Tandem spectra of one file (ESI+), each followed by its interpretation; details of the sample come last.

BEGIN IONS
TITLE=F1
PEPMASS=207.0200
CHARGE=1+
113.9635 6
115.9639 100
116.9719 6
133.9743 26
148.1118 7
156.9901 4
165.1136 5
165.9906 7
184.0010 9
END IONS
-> Unknown. Retention 544 s.

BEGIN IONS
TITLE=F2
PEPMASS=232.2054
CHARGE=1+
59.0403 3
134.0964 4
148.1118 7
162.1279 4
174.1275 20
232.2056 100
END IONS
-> Composition C16H26N+; not identified further. Retention 550 s.
Peak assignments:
- 134.0964 C9H12N+ loss of C7H14
- 148.1118 C10H14N+ loss of C6H12
- 162.1279 C11H16N+ loss of C5H10
- 174.1275 C12H16N+ loss of C4H10
- 232.2056 precursor

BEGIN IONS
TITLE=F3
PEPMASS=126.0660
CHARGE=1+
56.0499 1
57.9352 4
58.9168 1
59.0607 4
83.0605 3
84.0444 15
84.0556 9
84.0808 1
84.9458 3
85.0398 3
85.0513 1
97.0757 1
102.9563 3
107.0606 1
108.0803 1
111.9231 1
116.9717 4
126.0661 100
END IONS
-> Likely formula C5H7N3O ([M+H]+, ion C5H8N3O+). Retention 557 s.
Peak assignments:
- 59.0607 C2H7N2+ loss of C3HNO
- 83.0605 C4H7N2+ loss of HNCO
- 84.0444 C4H6NO+ loss of CH2N2
- 84.0556 C3H6N3+ loss of C2H2O
- 85.0398 C3H5N2O+ loss of C2H3N
- 126.0661 precursor
Possible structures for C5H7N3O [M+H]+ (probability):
- 2-amino-4-hydroxy-6-methylpyrimidine, Cc1cc(O)nc(N)n1 0.48
- something else 0.52

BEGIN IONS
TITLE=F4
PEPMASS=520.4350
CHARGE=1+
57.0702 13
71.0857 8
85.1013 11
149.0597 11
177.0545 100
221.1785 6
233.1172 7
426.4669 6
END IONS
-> Likely formula C32H54O4 ([M+NH4]+, ion C32H58NO4+). Retention 602 s.
Peak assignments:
- 57.0702 C4H9+
- 71.0857 C5H11+
- 85.1013 C6H13+
- 149.0597 C9H9O2+
- 177.0545 C10H9O3+
- 233.1172 C14H17O3+

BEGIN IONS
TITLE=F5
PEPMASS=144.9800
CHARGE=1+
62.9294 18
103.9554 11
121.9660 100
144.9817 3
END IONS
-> No annotation. Retention 682 s.

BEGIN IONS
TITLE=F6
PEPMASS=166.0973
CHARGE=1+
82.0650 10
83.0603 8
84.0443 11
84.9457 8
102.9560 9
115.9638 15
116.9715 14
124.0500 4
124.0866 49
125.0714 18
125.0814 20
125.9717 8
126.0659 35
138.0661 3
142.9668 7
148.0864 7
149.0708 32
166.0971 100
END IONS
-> Composition C8H12N3O+; not identified further. Retention 702 s.
Peak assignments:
- 82.0650 C5H8N+ loss of C3H4N2O
- 83.0603 C4H7N2+ loss of C4H5NO
- 84.0443 C4H6NO+ loss of C4H6N2
- 124.0500 C5H6N3O+ loss of C3H6
- 124.0866 C6H10N3+ loss of C2H2O
- 125.0714 C6H9N2O+ loss of C2H3N
- 126.0659 C5H8N3O+ loss of C3H4
- 138.0661 C6H8N3O+ loss of C2H4
- 148.0864 C8H10N3+ loss of H2O
- 149.0708 C8H9N2O+ loss of NH3
- 166.0971 precursor

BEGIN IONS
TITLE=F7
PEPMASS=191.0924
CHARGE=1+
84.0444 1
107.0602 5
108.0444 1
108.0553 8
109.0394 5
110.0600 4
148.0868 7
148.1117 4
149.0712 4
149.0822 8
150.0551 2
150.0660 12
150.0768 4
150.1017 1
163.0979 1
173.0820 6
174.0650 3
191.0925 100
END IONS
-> Composition C9H11N4O+; not identified further. Retention 702 s.
Peak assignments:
- 84.0444 C4H6NO+ loss of C5H5N3
- 107.0602 C6H7N2+ loss of C3H4N2O
- 108.0444 C6H6NO+ loss of C3H5N3
- 108.0553 C5H6N3+ loss of C4H5NO
- 109.0394 C5H5N2O+ loss of C4H6N2
- 110.0600 C6H8NO+ loss of C3H3N3
- 148.0868 C8H10N3+ loss of HNCO
- 149.0712 C8H9N2O+ loss of CH2N2
- 149.0822 C7H9N4+ loss of C2H2O
- 150.0660 C7H8N3O+ loss of C2H3N
- 163.0979 C8H11N4+ loss of CO
- 173.0820 C9H9N4+ loss of H2O
- 174.0650 C9H8N3O+ loss of NH3
- 191.0925 precursor

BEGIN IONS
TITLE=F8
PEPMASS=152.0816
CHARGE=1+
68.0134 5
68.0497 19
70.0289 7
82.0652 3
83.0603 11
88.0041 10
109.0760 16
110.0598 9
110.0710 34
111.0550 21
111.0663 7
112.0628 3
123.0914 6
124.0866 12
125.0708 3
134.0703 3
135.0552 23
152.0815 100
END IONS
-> Composition C7H10N3O+; not identified further. Retention 703 s.
Peak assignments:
- 68.0134 C3H2NO+ loss of C4H8N2
- 68.0497 C4H6N+ loss of C3H4N2O
- 70.0289 C3H4NO+ loss of C4H6N2
- 82.0652 C5H8N+ loss of C2H2N2O
- 83.0603 C4H7N2+ loss of C3H3NO
- 109.0760 C6H9N2+ loss of HNCO
- 110.0598 C6H8NO+ loss of CH2N2
- 110.0710 C5H8N3+ loss of C2H2O
- 111.0550 C5H7N2O+ loss of C2H3N
- 124.0866 C6H10N3+ loss of CO
- 125.0708 C6H9N2O+ loss of HCN
- 134.0703 C7H8N3+ loss of H2O
- 135.0552 C7H7N2O+ loss of NH3
- 152.0815 precursor

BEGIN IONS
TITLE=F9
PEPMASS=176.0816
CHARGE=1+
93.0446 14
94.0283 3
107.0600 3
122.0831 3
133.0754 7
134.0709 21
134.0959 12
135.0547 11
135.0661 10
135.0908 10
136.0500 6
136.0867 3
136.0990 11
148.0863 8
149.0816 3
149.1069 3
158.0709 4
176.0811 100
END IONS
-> Composition C9H10N3O+; not identified further. Retention 703 s.
Peak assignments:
- 93.0446 C5H5N2+ loss of C4H5NO
- 94.0283 C5H4NO+ loss of C4H6N2
- 107.0600 C6H7N2+ loss of C3H3NO
- 122.0831 C7H10N2+•
- 133.0754 C8H9N2+ loss of HNCO
- 134.0709 C7H8N3+ loss of C2H2O
- 135.0547 C7H7N2O+ loss of C2H3N
- 136.0500 C6H6N3O+ loss of C3H4
- 148.0863 C8H10N3+ loss of CO
- 158.0709 C9H8N3+ loss of H2O
- 176.0811 precursor

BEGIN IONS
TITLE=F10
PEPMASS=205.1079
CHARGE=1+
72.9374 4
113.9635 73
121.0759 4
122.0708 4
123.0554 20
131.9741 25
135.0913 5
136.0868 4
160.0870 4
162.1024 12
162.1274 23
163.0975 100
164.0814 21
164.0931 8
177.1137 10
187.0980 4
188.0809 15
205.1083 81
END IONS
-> Composition C10H13N4O+; not identified further. This ion alone may not settle the call. Retention 704 s.
Peak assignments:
- 121.0759 C7H9N2+ loss of C3H4N2O
- 122.0708 C6H8N3+ loss of C4H5NO
- 123.0554 C6H7N2O+ loss of C4H6N2
- 135.0913 C8H11N2+ loss of C2H2N2O
- 136.0868 C7H10N3+ loss of C3H3NO
- 160.0870 C9H10N3+ loss of CH3NO
- 162.1024 C9H12N3+ loss of HNCO
- 163.0975 C8H11N4+ loss of C2H2O
- 164.0814 C8H10N3O+ loss of C2H3N
- 188.0809 C10H10N3O+ loss of NH3
- 205.1083 precursor

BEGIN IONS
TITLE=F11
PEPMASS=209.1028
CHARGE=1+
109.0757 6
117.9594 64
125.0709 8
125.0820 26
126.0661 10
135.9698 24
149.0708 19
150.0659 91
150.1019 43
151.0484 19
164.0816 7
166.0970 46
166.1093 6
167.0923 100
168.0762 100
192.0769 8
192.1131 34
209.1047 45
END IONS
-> Composition C9H13N4O2+; not identified further. Retention 704 s.
Peak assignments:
- 109.0757 C6H9N2+ loss of C3H4N2O2
- 125.0709 C6H9N2O+ loss of C3H4N2O
- 125.0820 C5H9N4+ loss of C4H4O2
- 126.0661 C5H8N3O+ loss of C4H5NO
- 149.0708 C8H9N2O+ loss of CH4N2O
- 150.0659 C7H8N3O+ loss of C2H5NO
- 150.1019 C8H12N3+ loss of CHNO2
- 164.0816 C8H10N3O+ loss of CH3NO
- 166.0970 C8H12N3O+ loss of HNCO
- 167.0923 C7H11N4O+ loss of C2H2O
- 168.0762 C7H10N3O2+ loss of C2H3N
- 192.0769 C9H10N3O2+ loss of NH3
- 209.1047 precursor

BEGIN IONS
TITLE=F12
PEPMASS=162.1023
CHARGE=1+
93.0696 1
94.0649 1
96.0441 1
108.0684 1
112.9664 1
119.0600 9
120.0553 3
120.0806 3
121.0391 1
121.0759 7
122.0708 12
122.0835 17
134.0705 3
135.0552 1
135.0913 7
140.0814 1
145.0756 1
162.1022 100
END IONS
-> Composition C9H12N3+; not identified further. Retention 704 s.
Peak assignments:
- 93.0696 C7H9+ loss of C2H3N3
- 94.0649 C6H8N+ loss of C3H4N2
- 119.0600 C7H7N2+ loss of C2H5N
- 120.0553 C6H6N3+ loss of C3H6
- 120.0806 C8H10N+ loss of CH2N2
- 121.0759 C7H9N2+ loss of C2H3N
- 122.0708 C6H8N3+ loss of C3H4
- 122.0835 C7H10N2+•
- 134.0705 C7H8N3+ loss of C2H4
- 135.0913 C8H11N2+ loss of HCN
- 145.0756 C9H9N2+ loss of NH3
- 162.1022 precursor

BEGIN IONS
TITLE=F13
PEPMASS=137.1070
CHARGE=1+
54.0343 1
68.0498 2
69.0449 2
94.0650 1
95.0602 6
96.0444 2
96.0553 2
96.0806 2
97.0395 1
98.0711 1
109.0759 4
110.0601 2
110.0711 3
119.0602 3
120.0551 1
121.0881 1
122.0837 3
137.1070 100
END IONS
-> Composition C8H13N2+; not identified further. Retention 705 s.
Peak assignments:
- 54.0343 C3H4N+ loss of C5H9N
- 68.0498 C4H6N+ loss of C4H7N
- 69.0449 C3H5N2+ loss of C5H8
- 94.0650 C6H8N+ loss of C2H5N
- 95.0602 C5H7N2+ loss of C3H6
- 96.0806 C6H10N+ loss of C2H3N
- 109.0759 C6H9N2+ loss of C2H4
- 121.0881 C8H11N+•
- 122.0837 C7H10N2+•
- 137.1070 precursor

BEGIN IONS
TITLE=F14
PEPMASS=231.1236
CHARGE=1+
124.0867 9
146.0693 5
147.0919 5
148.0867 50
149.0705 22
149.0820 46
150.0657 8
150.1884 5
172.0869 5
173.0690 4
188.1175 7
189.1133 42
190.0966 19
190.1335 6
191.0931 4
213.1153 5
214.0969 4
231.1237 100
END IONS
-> Composition C12H15N4O+; not identified further. Retention 706 s.
Peak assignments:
- 124.0867 C6H10N3+ loss of C6H5NO
- 147.0919 C9H11N2+ loss of C3H4N2O
- 148.0867 C8H10N3+ loss of C4H5NO
- 149.0705 C8H9N2O+ loss of C4H6N2
- 149.0820 C7H9N4+ loss of C5H6O
- 150.0657 C7H8N3O+ loss of C5H7N
- 172.0869 C10H10N3+ loss of C2H5NO
- 188.1175 C11H14N3+ loss of HNCO
- 189.1133 C10H13N4+ loss of C2H2O
- 190.0966 C10H12N3O+ loss of C2H3N
- 191.0931 C9H11N4O+ loss of C3H4
- 214.0969 C12H12N3O+ loss of NH3
- 231.1237 precursor

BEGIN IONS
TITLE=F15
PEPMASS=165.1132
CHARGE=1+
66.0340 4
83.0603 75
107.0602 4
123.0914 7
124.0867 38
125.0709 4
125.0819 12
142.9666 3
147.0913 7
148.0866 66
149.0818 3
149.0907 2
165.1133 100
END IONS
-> Composition C8H13N4+; not identified further. Retention 708 s.
Peak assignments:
- 66.0340 C4H4N+ loss of C4H9N3
- 83.0603 C4H7N2+ loss of C4H6N2
- 107.0602 C6H7N2+ loss of C2H6N2
- 123.0914 C7H11N2+ loss of CH2N2
- 124.0867 C6H10N3+ loss of C2H3N
- 125.0819 C5H9N4+ loss of C3H4
- 148.0866 C8H10N3+ loss of NH3
- 149.0818 C7H9N4+ loss of CH4
- 165.1133 precursor

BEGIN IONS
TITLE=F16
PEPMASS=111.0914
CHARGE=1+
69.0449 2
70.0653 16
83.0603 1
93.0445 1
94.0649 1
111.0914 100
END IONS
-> Composition C6H11N2+; not identified further. Retention 708 s.
Peak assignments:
- 69.0449 C3H5N2+ loss of C3H6
- 70.0653 C4H8N+ loss of C2H3N
- 83.0603 C4H7N2+ loss of C2H4
- 94.0649 C6H8N+ loss of NH3
- 111.0914 precursor

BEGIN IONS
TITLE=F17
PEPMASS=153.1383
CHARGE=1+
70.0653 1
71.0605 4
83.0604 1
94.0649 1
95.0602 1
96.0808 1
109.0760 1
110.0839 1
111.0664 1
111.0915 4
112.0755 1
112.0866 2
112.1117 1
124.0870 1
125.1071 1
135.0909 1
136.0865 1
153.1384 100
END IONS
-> Composition C9H17N2+; not identified further. Retention 708 s.
Peak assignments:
- 70.0653 C4H8N+ loss of C5H9N
- 71.0605 C3H7N2+ loss of C6H10
- 83.0604 C4H7N2+ loss of C5H10
- 94.0649 C6H8N+ loss of C3H9N
- 95.0602 C5H7N2+ loss of C4H10
- 96.0808 C6H10N+ loss of C3H7N
- 109.0760 C6H9N2+ loss of C3H8
- 111.0915 C6H11N2+ loss of C3H6
- 112.1117 C7H14N+ loss of C2H3N
- 125.1071 C7H13N2+ loss of C2H4
- 153.1384 precursor

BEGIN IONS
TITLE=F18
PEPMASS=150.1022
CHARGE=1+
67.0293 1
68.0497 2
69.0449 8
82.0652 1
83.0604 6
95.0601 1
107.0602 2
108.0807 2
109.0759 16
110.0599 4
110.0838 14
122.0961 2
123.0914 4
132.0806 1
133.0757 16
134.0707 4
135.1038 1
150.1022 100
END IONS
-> Composition C8H12N3+; not identified further. Retention 709 s.
Peak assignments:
- 67.0293 C3H3N2+ loss of C5H9N
- 68.0497 C4H6N+ loss of C4H6N2
- 69.0449 C3H5N2+ loss of C5H7N
- 82.0652 C5H8N+ loss of C3H4N2
- 83.0604 C4H7N2+ loss of C4H5N
- 95.0601 C5H7N2+ loss of C3H5N
- 107.0602 C6H7N2+ loss of C2H5N
- 108.0807 C7H10N+ loss of CH2N2
- 109.0759 C6H9N2+ loss of C2H3N
- 123.0914 C7H11N2+ loss of HCN
- 133.0757 C8H9N2+ loss of NH3
- 134.0707 C7H8N3+ loss of CH4
- 150.1022 precursor

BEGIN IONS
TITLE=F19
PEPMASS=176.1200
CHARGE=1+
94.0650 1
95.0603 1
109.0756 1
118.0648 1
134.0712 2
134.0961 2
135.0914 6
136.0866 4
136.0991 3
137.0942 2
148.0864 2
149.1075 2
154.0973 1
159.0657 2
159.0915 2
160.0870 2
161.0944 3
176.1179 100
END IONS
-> Composition C10H14N3+; not identified further. Retention 709 s.
Peak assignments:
- 94.0650 C6H8N+ loss of C4H6N2
- 95.0603 C5H7N2+ loss of C5H7N
- 109.0756 C6H9N2+ loss of C4H5N
- 118.0648 C8H8N+ loss of C2H6N2
- 134.0712 C7H8N3+ loss of C3H6
- 134.0961 C9H12N+ loss of CH2N2
- 135.0914 C8H11N2+ loss of C2H3N
- 136.0866 C7H10N3+ loss of C3H4
- 136.0991 C8H12N2+•
- 137.0942 C7H11N3+•
- 148.0864 C8H10N3+ loss of C2H4
- 149.1075 C9H13N2+ loss of HCN
- 159.0915 C10H11N2+ loss of NH3
- 160.0870 C9H10N3+ loss of CH4
- 161.0944 C9H11N3+•
- 176.1179 precursor

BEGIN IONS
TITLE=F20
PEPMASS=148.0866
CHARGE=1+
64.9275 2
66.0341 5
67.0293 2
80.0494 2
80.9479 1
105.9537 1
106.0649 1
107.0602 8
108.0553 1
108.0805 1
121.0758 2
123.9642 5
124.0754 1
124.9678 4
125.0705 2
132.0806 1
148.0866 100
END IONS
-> Composition C8H10N3+; not identified further. Retention 710 s.
Peak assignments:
- 66.0341 C4H4N+ loss of C4H6N2
- 67.0293 C3H3N2+ loss of C5H7N
- 80.0494 C5H6N+ loss of C3H4N2
- 106.0649 C7H8N+ loss of CH2N2
- 107.0602 C6H7N2+ loss of C2H3N
- 108.0553 C5H6N3+ loss of C3H4
- 108.0805 C7H10N+ loss of CN2
- 121.0758 C7H9N2+ loss of HCN
- 148.0866 precursor

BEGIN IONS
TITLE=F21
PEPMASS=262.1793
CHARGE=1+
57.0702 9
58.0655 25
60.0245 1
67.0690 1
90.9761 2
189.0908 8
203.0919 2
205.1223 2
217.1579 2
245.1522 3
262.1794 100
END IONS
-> Composition C16H24NO2+; not identified further. Retention 710 s.
Peak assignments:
- 57.0702 C4H9+
- 58.0655 C3H8N+
- 189.0908 C12H13O2+ loss of C4H11N
- 205.1223 C13H17O2+ loss of C3H7N
- 217.1579 C15H21O+ loss of CH3NO
- 262.1794 precursor

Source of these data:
Sample origin: Rattus norvegicus
Instrument: Q Exactive
Sample: setting: site MI; extract: 50% MeOH; method: C18 reverse phase, positive mode, Q Exactive; material: cecum
Dataset: CMI - SEED - Cecum Metabolomics
Tags: rat, cecum, SEED, CMI
